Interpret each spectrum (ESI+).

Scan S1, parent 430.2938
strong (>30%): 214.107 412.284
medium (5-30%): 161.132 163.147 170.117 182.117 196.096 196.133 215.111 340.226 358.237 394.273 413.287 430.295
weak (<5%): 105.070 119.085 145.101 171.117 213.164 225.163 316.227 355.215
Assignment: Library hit: CCC(C)c1c(O)c(C(=O)C2C3C(C)CC(C)CC3C=CC2C2(C)OC2C)c(O)n1C; C26H39NO4; [M+H]+. Stereochemistry is not determined. Observed at 0.4 min.
Peaks:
- 105.070: C8H9+
- 119.085: C9H11+
- 145.101: C11H13+
- 161.132: C12H17+
- 163.147: C12H19+
- 170.117: C9H16NO2+ from *c1c(O)c(C(C)CC)n(C)c1O
- 171.117: C13H15+
- 182.117: C10H16NO2+
- 196.096: C10H14NO3+ from *C(=O)c1c(O)c(C(C)CC)n(C)c1O
- 196.133: C11H18NO2+
- 213.164: C16H21+
- 214.107: C10H16NO4+
- 225.163: C17H21+
- 316.227: C20H30NO2+
- 340.226: C22H30NO2+ (C4H10O2 lost)
- 358.237: C22H32NO3+ from *C1C=CC2CC(C)CC(C)C2C1C(=O)c1c(O)c(C(C)CC)n(C)c1O
- 394.273: C26H36NO2+ (2 H2O lost)
- 412.284: C26H38NO3+ (H2O lost)
- 430.295: precursor

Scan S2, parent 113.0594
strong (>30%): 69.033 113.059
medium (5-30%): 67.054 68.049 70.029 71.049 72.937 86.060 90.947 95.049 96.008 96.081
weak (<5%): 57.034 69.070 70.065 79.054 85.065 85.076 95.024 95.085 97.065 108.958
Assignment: The ion is C6H9O2+. Estimated probability 1.00. Observed at 0.3 min.
Peaks:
- 57.034: C3H5O+ (C3H4O lost)
- 67.054: C5H7+ (CH2O2 lost)
- 69.033: C4H5O+ (C2H4O lost)
- 69.070: C5H9+ (CO2 lost)
- 71.049: C4H7O+ (C2H2O lost)
- 85.065: C5H9O+ (CO lost)
- 95.049: C6H7O+ (H2O lost)
- 113.059: precursor
Candidates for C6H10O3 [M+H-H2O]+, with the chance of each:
- (Hydroxyethyl)methacrylate, C=C(C)C(=O)OCCO (14%)
- other (86%)

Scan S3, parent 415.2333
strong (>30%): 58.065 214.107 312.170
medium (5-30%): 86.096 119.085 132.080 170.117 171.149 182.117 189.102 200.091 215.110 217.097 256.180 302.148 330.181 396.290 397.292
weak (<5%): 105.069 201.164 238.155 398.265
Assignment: [M+H]+ of C22H30N4O4. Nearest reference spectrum Tentoxin, CC(C)CC1NC(=O)C(C)N(C)C(=O)CNC(=O)C(=Cc2ccccc2)N(C)C1=O; the fit is partial, so an isomer is as likely. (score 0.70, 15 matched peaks). Observed at 0.4 min.
Peaks:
- 58.065: C3H8N+
- 86.096: C5H12N+
- 132.080: C9H10N+
- 171.149: C9H19N2O+
- 189.102: C11H13N2O+
- 217.097: C12H13N2O2+
- 238.155: C12H20N3O2+
- 256.180: C16H22N3+
- 312.170: C18H22N3O2+
- 330.181: C18H24N3O3+ (C4H7NO lost)

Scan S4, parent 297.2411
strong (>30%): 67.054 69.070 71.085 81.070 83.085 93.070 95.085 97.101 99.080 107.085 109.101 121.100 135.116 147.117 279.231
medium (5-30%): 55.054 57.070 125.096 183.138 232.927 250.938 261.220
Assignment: The ion is C18H33O3+. Estimated probability 1.00. Observed at 0.3 min.
Peaks:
- 55.054: C4H7+
- 57.070: C4H9+
- 67.054: C5H7+
- 69.070: C5H9+
- 71.085: C5H11+
- 81.070: C6H9+
- 83.085: C6H11+
- 93.070: C7H9+
- 95.085: C7H11+
- 97.101: C7H13+
- 99.080: C6H11O+
- 107.085: C8H11+
- 109.101: C8H13+
- 121.100: C9H13+
- 125.096: C8H13O+
- 135.116: C10H15+
- 147.117: C11H15+
- 183.138: C11H19O2+
- 261.220: C18H29O+ (2 H2O lost)
- 279.231: C18H31O2+ (H2O lost)

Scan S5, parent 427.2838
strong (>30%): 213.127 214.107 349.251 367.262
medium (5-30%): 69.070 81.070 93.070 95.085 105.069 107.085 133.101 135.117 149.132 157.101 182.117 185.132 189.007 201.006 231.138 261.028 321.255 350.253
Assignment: The ion is C27H39O4+. Estimated probability 0.99. Observed at 0.4 min.
Peaks:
- 69.070: C5H9+
- 81.070: C6H9+
- 93.070: C7H9+
- 95.085: C7H11+
- 105.069: C8H9+
- 107.085: C8H11+
- 133.101: C10H13+
- 135.117: C10H15+
- 149.132: C11H17+
- 157.101: C12H13+
- 185.132: C14H17+
- 213.127: C15H17O+
- 231.138: C15H19O2+
- 349.251: C25H33O+ (C2H6O3 lost)
- 367.262: C25H35O2+ (C2H4O2 lost)

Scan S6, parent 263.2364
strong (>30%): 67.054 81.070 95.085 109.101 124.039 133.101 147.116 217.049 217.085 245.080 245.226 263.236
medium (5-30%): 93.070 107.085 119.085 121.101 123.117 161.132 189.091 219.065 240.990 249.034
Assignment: The ion is C18H31O+. Estimated probability 1.00. Observed at 0.4 min.
Peaks:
- 67.054: C5H7+
- 81.070: C6H9+
- 93.070: C7H9+
- 95.085: C7H11+
- 107.085: C8H11+
- 109.101: C8H13+
- 119.085: C9H11+
- 121.101: C9H13+
- 123.117: C9H15+
- 133.101: C10H13+
- 147.116: C11H15+
- 161.132: C12H17+
- 245.226: C18H29+ (H2O lost)
- 263.236: precursor

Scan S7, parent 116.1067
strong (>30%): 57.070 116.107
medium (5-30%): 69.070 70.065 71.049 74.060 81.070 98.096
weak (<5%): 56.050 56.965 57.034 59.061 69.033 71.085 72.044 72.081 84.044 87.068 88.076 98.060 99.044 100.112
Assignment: The ion is C6H14NO+. May be an in-source fragment. Estimated probability 1.00. Observed at 0.4 min.
Peaks:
- 56.050: C3H6N+ (C3H8O lost)
- 57.034: C3H5O+ (C3H9N lost)
- 57.070: C4H9+ (C2H5NO lost)
- 69.070: C5H9+ (CH5NO lost)
- 70.065: C4H8N+ (C2H6O lost)
- 71.049: C4H7O+ (C2H7N lost)
- 71.085: C5H11+ (CH3NO lost)
- 72.044: C3H6NO+ (C3H8 lost)
- 72.081: C4H10N+ (C2H4O lost)
- 74.060: C3H8NO+ (C3H6 lost)
- 81.070: C6H9+ (H2O + NH3 lost)
- 88.076: C4H10NO+ (C2H4 lost)
- 98.096: C6H12N+ (H2O lost)
- 116.107: precursor

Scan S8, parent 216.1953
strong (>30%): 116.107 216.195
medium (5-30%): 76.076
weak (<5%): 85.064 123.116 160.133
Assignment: Level 3: related to the [M+H]+ ion of 4-Hydroxy-1-(2-hydroxyethyl)-2,2,6,6-tetramethylpiperidine, CC1(C)CC(O)CC(C)(C)N1CCO, with +CH2 (+14.0157 Da). Formula C12H25NO2, [M+H]+. The formula is firmer than the structure. Observed at 0.3 min.
Peaks:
- 76.076: C3H10NO+
- 85.064: C5H9O+
- 116.107: C6H14NO+
- 123.116: C9H15+ (C3H11NO2 lost)
- 216.195: precursor

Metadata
MS platform: Q Exactive
Run type: medium control
Extract: ethyl acetate
Time: 3 weeks
Material: fungal culture extract
Method: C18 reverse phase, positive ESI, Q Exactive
Title: Chemical and Genetic Fungal Diversity
Repository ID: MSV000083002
